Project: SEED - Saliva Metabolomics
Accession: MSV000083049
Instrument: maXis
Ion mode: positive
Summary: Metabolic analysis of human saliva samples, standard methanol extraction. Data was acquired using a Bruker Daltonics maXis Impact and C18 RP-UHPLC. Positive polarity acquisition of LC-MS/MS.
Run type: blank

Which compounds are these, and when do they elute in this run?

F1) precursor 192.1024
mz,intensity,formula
192.102,999,C11H14NO2+ precursor
150.091,482,C9H12NO+ (loss of C2H2O)
134.059,349,C8H8NO+ (loss of C3H6O)
135.045,238,C8H7O2+ (loss of C3H7N)
181.074,235,
108.082,190,C7H10N+ (loss of C4H4O2)
107.047,140,
107.073,101,
149.084,94,
138.067,78,
131.002,60,
151.094,53,
174.088,53,
110.060,38,C6H8NO+ (loss of C5H6O)
106.063,34,
131.074,31,
-> Ion formula C11H14NO2+; adduct and structure open. Retention time: 2.8 min.

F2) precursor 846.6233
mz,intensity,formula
184.074,999,C5H15NO4P+
661.613,400,C43H81O4+ (loss of C3H8NO6P)
662.617,202,C39H85NO4P+ (loss of C7H4O6)
185.078,71,
659.598,52,C43H79O4+ (loss of C3H10NO6P)
663.619,45,
789.572,44,C43H82O10P+ (loss of C3H7N)
265.251,36,
352.283,35,
-> Likely formula C46H88NO10P ([M+H]+, ion C46H89NO10P+). Retention time: 9.2 min.

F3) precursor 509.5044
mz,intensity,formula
282.281,999,C18H36NO+
254.248,830,C16H32NO+
226.219,263,C14H28NO+
310.313,212,C20H40NO+ (loss of C12H25NO)
283.284,197,
255.252,175,
281.295,162,C18H37N2+
253.262,126,C16H33N2+
271.272,126,
311.312,103,
309.327,96,C20H41N2+
184.889,69,
227.220,55,
299.303,55,
272.279,54,
300.306,54,
339.147,50,
507.330,50,
509.498,50,
254.820,46,
90.974,45,
175.034,45,
209.074,44,
80.946,42,
-> Likely formula C32H64N2O2 ([M+H]+, ion C32H65N2O2+). Retention time: 10.6 min.
Structure candidates for C32H64N2O2 [M+H]+, most likely first: N-[2-(tetradecanoylamino)ethyl]hexadecanamide, CCCCCCCCCCCCCCCC(=O)NCCNC(=O)CCCCCCCCCCCCC 0.50; none of these 0.50

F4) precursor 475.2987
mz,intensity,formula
251.047,999,C12H12O4P+
363.173,872,C20H28O4P+ (loss of C8H16)
307.110,853,C16H20O4P+ (loss of C12H24)
364.176,266,
308.113,240,
252.050,148,
419.238,87,C24H36O4P+ (loss of C4H8)
184.071,37,
135.002,35,
80.948,33,
473.324,32,
253.057,30,
-> Likely formula C28H43O4P ([M+H]+, ion C28H44O4P+). Retention time: 7.9 min.
Structure candidates for C28H43O4P [M+H]+, most likely first: bis(2,4-ditert-butylphenyl) hydrogen phosphate, CC(C)(C)c1ccc(OP(=O)(O)Oc2ccc(C(C)(C)C)cc2C(C)(C)C)c(C(C)(C)C)c1 0.30; bis(2,6-ditert-butylphenyl) hydrogen phosphate, CC(C)(C)c1cccc(C(C)(C)C)c1OP(=O)(O)Oc1c(C(C)(C)C)cccc1C(C)(C)C 0.07; CC(C)(C)CC(C)(C)c1ccc(OP(=O)(O)Oc2ccc(C(C)(C)CC(C)(C)C)cc2)cc1 0.04; bis(3,5-ditert-butylphenyl) hydrogen phosphate, CC(C)(C)c1cc(OP(=O)(O)Oc2cc(C(C)(C)C)cc(C(C)(C)C)c2)cc(C(C)(C)C)c1 0.03; none of these 0.56

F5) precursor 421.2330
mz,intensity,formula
421.233,999,C18H39NaO7P+ precursor
321.145,632,C12H27NaO6P+ (loss of C6H12O)
146.981,499,C2H5NaO4P+
221.054,324,C6H15NaO5P+
203.045,132,C6H13NaO4P+
131.002,45,
322.146,36,
80.947,31,
419.177,31,
-> Likely formula C18H39O7P ([M+Na]+, ion C18H39NaO7P+). Retention time: 6.8 min.
Structure candidates for C18H39O7P [M+Na]+, most likely first: Tri(butoxyethyl)phosphate, CCCCOCCOP(=O)(OCCOCCCC)OCCOCCCC 0.17; none of these 0.83

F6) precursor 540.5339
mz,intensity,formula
540.535,999,C34H70NO3+ precursor
311.295,869,C20H39O2+
256.264,726,C16H34NO+
284.296,269,C18H38NO+
184.889,255,
283.267,232,C18H35O2+
257.267,204,
312.299,180,
282.282,174,C18H36NO+
274.275,121,C16H36NO2+
285.297,80,
80.950,60,
302.805,53,
342.769,49,
281.295,46,
-> Ion formula C34H70NO3+; adduct and structure open. Retention time: 9.3 min.

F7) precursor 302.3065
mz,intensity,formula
302.305,999,C18H40NO2+ precursor
106.086,171,C4H12NO2+ (loss of C14H28)
284.296,97,C18H38NO+ (loss of H2O)
88.075,58,C4H10NO+
131.000,40,
-> Likely formula C18H39NO2 ([M+H]+, ion C18H40NO2+). Retention time: 5.9 min.
Structure candidates, most likely first: 2,2'-(Tetradecylimino)diethanol, CCCCCCCCCCCCCCN(CCO)CCO as [M+H]+ 0.43; stearic acid, CCCCCCCCCCCCCCCCCC(=O)O as [M+NH4]+ 0.25; none of these 0.32

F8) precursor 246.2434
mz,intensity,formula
246.243,999,C14H32NO2+ precursor
228.233,164,C14H30NO+ (loss of H2O)
88.076,127,
106.086,109,
102.091,53,
202.216,47,C12H28NO+ (loss of C2H4O)
70.065,46,
184.204,25,
229.236,21,
-> Ion formula C14H32NO2+; adduct and structure open. Retention time: 4.6 min.

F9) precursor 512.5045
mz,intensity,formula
256.265,999,C16H34NO+
283.263,929,C18H35O2+
512.504,663,C32H66NO3+ precursor
284.268,175,
257.268,127,
274.275,76,C16H36NO2+
242.848,49,
80.946,37,
275.272,36,
184.891,34,
-> Ion formula C32H66NO3+; adduct and structure open. Retention time: 8.8 min.
